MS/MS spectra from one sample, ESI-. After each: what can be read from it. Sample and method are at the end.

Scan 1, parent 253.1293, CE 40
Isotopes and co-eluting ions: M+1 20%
253.1290:35[C10H21O7- (precursor)] 208.9862:3 205.1086:4 135.0663:100[C5H11O4-] 116.9293:4 87.0450:38[C4H7O2-] 85.0295:7[C4H5O2-] 82.8806:3 69.0346:12[C4H5O-] 56.9362:3
Ion C10H21O7-, likely [M-H]- of C10H22O7; structure open. (p = 0.92). Retention time: 4.5 min.
Ranked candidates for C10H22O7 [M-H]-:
Dipentaerythritol, OCC(CO)(CO)COCC(CO)(CO)CO (0.37)
none of these (0.63)

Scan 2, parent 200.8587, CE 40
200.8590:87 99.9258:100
Unknown. Retention time: 4.8 min.

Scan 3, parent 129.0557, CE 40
129.0559:30[C6H9O3- (precursor)] 85.0295:31[C4H5O2- loss of C2H4O] 67.0189:100[C4H3O- loss of C2H6O2] 59.0134:22[C2H3O2- loss of C4H6O] 57.0344:93[C3H5O- loss of C3H4O2] 55.0186:22[C3H3O- loss of C3H6O2]
The ion is C6H9O3-. (p = 1.00). Retention time: 4.6 min.

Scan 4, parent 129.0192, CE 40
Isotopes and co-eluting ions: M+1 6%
71.9994:20 67.0870:19 67.0187:77[C4H3O- loss of CH2O3] 57.0343:100[C3H5O- loss of C2O3]
The ion is C5H5O4-. (p = 1.00). Retention time: 4.7 min.

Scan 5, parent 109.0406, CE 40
109.0406:67[C5H5N2O- (precursor)] 101.9236:15 99.9253:14 90.9232:12 82.0296:34[C4H4NO- loss of HCN] 67.0301:100[C3H3N2- loss of C2H2O] 58.0293:13
Ion C5H5N2O-, likely [M-H]- of C5H6N2O; structure open. (p = 0.96). Retention time: 4.8 min.
Ranked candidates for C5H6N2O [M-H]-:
N-[(Z)-2-cyanoethenyl]acetamide, CC(=O)NC=CC#N (0.30)
N-(1-cyanoethenyl)acetamide, C=C(C#N)NC(C)=O (0.12)
1-Acetylimidazole, CC(=O)n1ccnc1 (0.04)
none of these (0.54)

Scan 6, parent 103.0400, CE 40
103.0399:52[C4H7O3- (precursor)] 101.0243:12 85.0294:25[C4H5O2- loss of H2O] 73.0291:8[C3H5O2- loss of CH2O] 71.0503:11 59.0499:8[C3H7O- loss of CO2] 59.0247:8 59.0133:10[C2H3O2- loss of C2H4O] 57.0344:100[C3H5O- loss of CH2O2] 55.0186:15[C3H3O- loss of CH4O2]
The ion is C4H7O3-. (p = 1.00). Retention time: 4.6 min.

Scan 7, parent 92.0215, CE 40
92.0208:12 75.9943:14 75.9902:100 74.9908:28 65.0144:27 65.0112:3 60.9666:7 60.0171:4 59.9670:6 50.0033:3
Unknown. Retention time: 4.8 min.

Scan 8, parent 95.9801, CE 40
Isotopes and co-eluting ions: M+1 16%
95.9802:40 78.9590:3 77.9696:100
No confident match or formula. Retention time: 4.6 min.

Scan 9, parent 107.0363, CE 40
107.0363:100[C4H3N4- (precursor)] 99.9257:26 97.9315:6 80.9649:3 79.9573:19 66.0099:6 65.0144:71[C3HN2- loss of CH2N2] 64.0065:5
Ion C4H3N4-, likely [M-H]- of C4H4N4; structure open. (p = 0.96). Retention time: 4.7 min.

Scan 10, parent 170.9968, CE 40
170.9969:100[C3H7O6S- (precursor)] 164.8376:2 153.0913:3 127.1125:9 127.0764:28 96.9601:71[HO4S- loss of C3H6O2] 59.0135:6[C2H3O2-]
The ion is C3H7O6S-. Likely class: Organic sulfuric acids and derivatives. (p = 0.91). Retention time: 4.6 min.

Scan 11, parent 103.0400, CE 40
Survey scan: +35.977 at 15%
103.0398:48[C4H7O3- (precursor)] 101.0242:17 96.1184:10 85.0292:34[C4H5O2- loss of H2O] 59.0499:11[C3H7O- loss of CO2] 59.0247:46 59.0137:15[C2H3O2- loss of C2H4O] 57.0343:100[C3H5O- loss of CH2O2]
The ion is C4H7O3-. (p = 1.00). Retention time: 4.8 min.

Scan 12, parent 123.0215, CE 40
123.0215:100[C3H8O3P- (precursor)] 108.0218:3 95.0136:3 94.9808:15 82.0296:8 81.0456:5 79.9663:3 79.9573:24 78.9590:98[O3P- loss of C3H8]
Ion C3H8O3P-, likely [M-H]- of C3H9O3P; structure open. Likely class: Organic phosphonic acids and derivatives. (p = 0.94). Retention time: 4.8 min.
Ranked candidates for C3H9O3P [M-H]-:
propylphosphonic acid, CCCP(=O)(O)O (0.27)
propan-2-ylphosphonic acid, CC(C)P(=O)(O)O (0.09)
none of these (0.64)

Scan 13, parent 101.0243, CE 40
101.0244:100[C4H5O3- (precursor)] 73.0293:60[C3H5O2- loss of CO] 57.0342:65[C3H5O- loss of CO2]
The ion is C4H5O3-. (p = 1.00). Retention time: 4.8 min.

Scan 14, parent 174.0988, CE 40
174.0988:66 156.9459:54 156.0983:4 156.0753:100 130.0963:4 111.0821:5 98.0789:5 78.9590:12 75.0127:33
Unknown. Retention time: 4.8 min.

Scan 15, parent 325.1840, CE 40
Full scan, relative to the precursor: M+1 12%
325.1849:100[C18H29O3S- (precursor)] 308.9763:3 212.1102:4 199.8513:6 197.0282:7[C9H9O3S-] 184.0201:3 183.0122:41[C8H7O3S-] 116.9285:8 100.9339:3 99.9258:4
Ion C18H29O3S-, likely [M-H]- of C18H30O3S; structure open. Likely class: Benzene and substituted derivatives. (p = 0.92). Retention time: 4.8 min.
Ranked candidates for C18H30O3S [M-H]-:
4-dodecan-3-ylbenzenesulfonic acid, CCCCCCCCCC(CC)c1ccc(S(=O)(=O)O)cc1 (0.13)
4-dodecan-6-ylbenzenesulfonic acid, CCCCCCC(CCCCC)c1ccc(S(=O)(=O)O)cc1 (0.07)
3-dodecan-3-ylbenzenesulfonic acid, CCCCCCCCCC(CC)c1cccc(S(=O)(=O)O)c1 (0.05)
4-dodecan-2-ylbenzenesulfonic acid, CCCCCCCCCCC(C)c1ccc(S(=O)(=O)O)cc1 (0.05)
none of these (0.70)

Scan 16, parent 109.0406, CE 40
109.0404:72[C5H5N2O- (precursor)] 90.9234:33 82.0297:16[C4H4NO- loss of HCN] 68.0139:12[C3H2NO- loss of C2H3N] 67.0301:100[C3H3N2- loss of C2H2O] 55.0033:15
Ion C5H5N2O-, likely [M-H]- of C5H6N2O; structure open. (p = 0.98). Retention time: 4.6 min.
Ranked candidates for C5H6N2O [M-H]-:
1-Acetylimidazole, CC(=O)n1ccnc1 (0.30)
1-acetylaziridine-2-carbonitrile, CC(=O)N1CC1C#N (0.10)
N-[(Z)-2-cyanoethenyl]acetamide, CC(=O)NC=CC#N (0.07)
N-(1-cyanoethenyl)acetamide, C=C(C#N)NC(C)=O (0.04)
none of these (0.49)

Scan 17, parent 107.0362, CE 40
107.0362:100[C4H3N4- (precursor)] 99.9257:38 98.9517:4 97.9312:9 79.9571:20 65.0143:78[C3HN2- loss of CH2N2] 64.0065:12[C3N2-•]
Ion C4H3N4-, likely [M-H]- of C4H4N4; structure open. (p = 0.96). Retention time: 4.9 min.

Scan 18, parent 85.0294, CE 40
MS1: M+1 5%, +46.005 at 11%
85.0294:100[C4H5O2- (precursor)] 57.0342:11[C3H5O- loss of CO] 55.0187:31[C3H3O- loss of CH2O]
Ion C4H5O2-, likely [M-H]- of C4H6O2; structure open. (p = 0.99). Retention time: 4.9 min.
Ranked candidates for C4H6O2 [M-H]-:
Methacrylic acid, C=C(C)C(=O)O (0.24)
1,4-Butynediol, OCC#CCO (0.17)
Crotonic acid, CC=CC(=O)O (0.12)
buta-2,3-diene-1,2-diol, C=C=C(O)CO (0.07)
Cyclopropane carboxylic acid, O=C(O)C1CC1 (0.05)
none of these (0.35)

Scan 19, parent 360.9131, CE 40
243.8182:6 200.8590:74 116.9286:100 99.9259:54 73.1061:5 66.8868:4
Unknown. Retention time: 4.6 min.

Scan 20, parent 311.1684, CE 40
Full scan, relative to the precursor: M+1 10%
311.1688:100[C17H27O3S- (precursor)] 197.0280:3[C9H9O3S-] 184.0206:4 183.0118:54[C8H7O3S-]
Ion C17H27O3S-, likely [M-H]- of C17H28O3S; structure open. Likely class: Benzene and substituted derivatives. (p = 0.99). Retention time: 4.8 min.
Ranked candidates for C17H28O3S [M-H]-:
4-undecan-3-ylbenzenesulfonic acid, CCCCCCCCC(CC)c1ccc(S(=O)(=O)O)cc1 (0.13)
4-undecan-6-ylbenzenesulfonic acid, CCCCCC(CCCCC)c1ccc(S(=O)(=O)O)cc1 (0.11)
C11-LAS, CCCCCCC(CCCC)c1ccc(S(=O)(=O)O)cc1 (0.07)
4-undecan-2-ylbenzenesulfonic acid, CCCCCCCCCC(C)c1ccc(S(=O)(=O)O)cc1 (0.07)
none of these (0.62)

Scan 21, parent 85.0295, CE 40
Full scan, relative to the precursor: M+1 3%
85.0295:100[C4H5O2- (precursor)] 62.0770:2 57.0343:7[C3H5O- loss of CO] 55.0187:34[C3H3O- loss of CH2O]
Ion C4H5O2-, likely [M-H]- of C4H6O2; structure open. (p = 0.99). Retention time: 4.7 min.
Ranked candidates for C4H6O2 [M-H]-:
Methacrylic acid, C=C(C)C(=O)O (0.12)
1,4-Butynediol, OCC#CCO (0.12)
Crotonic acid, CC=CC(=O)O (0.12)
buta-2,3-diene-1,2-diol, C=C=C(O)CO (0.07)
Cyclopropane carboxylic acid, O=C(O)C1CC1 (0.05)
none of these (0.52)

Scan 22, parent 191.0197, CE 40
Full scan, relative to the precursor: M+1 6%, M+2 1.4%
191.0200:5[C6H7O7- (precursor)] 172.8635:3 171.9278:2 129.0192:100[C5H5O4- loss of CH2O3] 99.0087:56[C4H3O3- loss of C2H4O4] 85.0294:21[C4H5O2-] 73.0292:3 71.0138:42[C3H3O2-] 67.0189:14[C4H3O-] 57.0343:39[C3H5O-]
The ion is C6H7O7-. (p = 0.98). Retention time: 4.8 min.
Ranked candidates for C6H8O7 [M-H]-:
Citric acid, O=C(O)CC(O)(CC(=O)O)C(=O)O (0.43)
Isocitric acid, O=C(O)CC(C(=O)O)C(O)C(=O)O (0.06)
Glucaro-1,4-lactone, O=C1OC(C(O)C(=O)O)C(O)C1O (0.06)
none of these (0.45)

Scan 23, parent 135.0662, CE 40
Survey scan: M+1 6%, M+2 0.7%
135.0665:11[C5H11O4- (precursor)] 87.0451:100[C4H7O2- loss of CH4O2] 85.0293:10[C4H5O2- loss of CH6O2] 71.0138:4 69.0345:53[C4H5O- loss of CH6O3] 67.0191:4[C4H3O- loss of CH8O3] 60.9584:4 55.0187:21[C3H3O- loss of C2H8O3]
The ion is C5H11O4-. Possibly formed in the source. (p = 1.00). Retention time: 4.5 min.

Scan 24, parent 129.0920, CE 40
129.0920:100[C7H13O2- (precursor)] 118.0048:3 85.0293:6[C4H5O2- loss of C3H8] 67.0187:13[C4H3O- loss of C3H10O] 57.0343:13[C3H5O- loss of C4H8O] 56.0061:3
Ion C7H13O2-, likely [M-H]- of C7H14O2; structure open. Likely class: Fatty Acyls. (p = 0.97). Retention time: 4.8 min.

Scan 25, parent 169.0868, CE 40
151.0401:5 125.0970:100[C8H13O- loss of CO2] 123.0450:5[C7H7O2- loss of C2H6O] 99.9256:12 81.9530:4 71.9217:3 71.0138:7[C3H3O2- loss of C6H10O] 70.9768:3 66.0348:4
Ion C9H13O3-, likely [M-H]- of C9H14O3; structure open. (p = 0.93). Retention time: 4.8 min.
Ranked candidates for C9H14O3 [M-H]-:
2,2-dimethyl-4-oxocyclohexane-1-carboxylic acid, CC1(C)CC(=O)CCC1C(=O)O (0.10)
CC(=O)C1CC(C(=O)O)C1(C)C (0.06)
3,3-dimethyl-4-oxocyclohexane-1-carboxylic acid, CC1(C)CC(C(=O)O)CCC1=O (0.05)
1-methyl-2-oxabicyclo[2.2.2]octane-3-carboxylic acid, CC12CCC(CC1)C(C(=O)O)O2 (0.03)
3-formyl-2,2-dimethylcyclopentane-1-carboxylic acid, CC1(C)C(C=O)CCC1C(=O)O (0.03)
none of these (0.73)

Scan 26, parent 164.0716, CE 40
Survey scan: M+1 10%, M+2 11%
164.0717:57[C9H10NO2- (precursor)] 149.0098:34 147.8932:9 147.0451:100[C9H7O2- loss of NH3] 145.8916:4 122.0723:40 121.0292:22[C7H5O2- loss of C2H5N] 120.0450:5[C7H6NO- loss of C2H4O] 91.0552:5[C7H7- (piece *Cc1ccccc1)] 72.0091:26[C2H2NO2- loss of C7H8]
Phenylalanine, NC(Cc1ccccc1)C(=O)O; C9H11NO2, [M-H]-. No standard was run. Likely class: Carboxylic acids and derivatives. (p = 0.95). Retention time: 4.8 min.
Ranked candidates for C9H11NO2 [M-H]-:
Phenylalanine, NC(Cc1ccccc1)C(=O)O (0.95)
none of these (0.05)

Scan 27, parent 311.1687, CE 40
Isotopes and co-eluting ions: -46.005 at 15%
311.1690:100[C17H27O3S- (precursor)] 247.8290:3 235.7507:2 212.0894:2 197.0284:4[C9H9O3S-] 184.0199:6[C8H8O3S-•] 183.0119:46[C8H7O3S-] 115.9332:2
The ion is C17H27O3S-. Likely class: Benzene and substituted derivatives. (p = 1.00). Retention time: 4.6 min.

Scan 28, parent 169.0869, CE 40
154.0113:3 127.1117:3 125.0972:100[C8H13O- loss of CO2] 99.9257:30 85.0295:5[C4H5O2- loss of C5H8O] 84.9387:9 81.9532:9 71.0139:8[C3H3O2- loss of C6H10O] 57.9258:3
Ion C9H13O3-, likely [M-H]- of C9H14O3; structure open. (p = 0.93). Retention time: 4.6 min.
Ranked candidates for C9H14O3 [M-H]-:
2,2-dimethyl-4-oxocyclohexane-1-carboxylic acid, CC1(C)CC(=O)CCC1C(=O)O (0.10)
CC(=O)C1CC(C(=O)O)C1(C)C (0.06)
3,3-dimethyl-4-oxocyclohexane-1-carboxylic acid, CC1(C)CC(C(=O)O)CCC1=O (0.05)
1-methyl-2-oxabicyclo[2.2.2]octane-3-carboxylic acid, CC12CCC(CC1)C(C(=O)O)O2 (0.03)
3-formyl-2,2-dimethylcyclopentane-1-carboxylic acid, CC1(C)C(C=O)CCC1C(=O)O (0.03)
none of these (0.73)

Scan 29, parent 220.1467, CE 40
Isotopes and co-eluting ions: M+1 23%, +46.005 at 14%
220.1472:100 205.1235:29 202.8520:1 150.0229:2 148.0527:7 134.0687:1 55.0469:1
No confident match or formula. Retention time: 4.7 min.

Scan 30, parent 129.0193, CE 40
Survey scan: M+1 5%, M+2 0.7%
85.0295:26[C4H5O2- loss of CO2] 67.0188:100[C4H3O- loss of CH2O3] 57.0343:65[C3H5O- loss of C2O3]
The ion is C5H5O4-. (p = 1.00). Retention time: 4.5 min.

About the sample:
MS platform: Thermo Q Exactive HF-X Orbitrap
Run details: method: data-dependent MS/MS, negative mode; run type: pooled QC; chromatography: HILIC; SeQuant ZIC- pHILIC (150 x 2.1mm,5um); material: Brain
Data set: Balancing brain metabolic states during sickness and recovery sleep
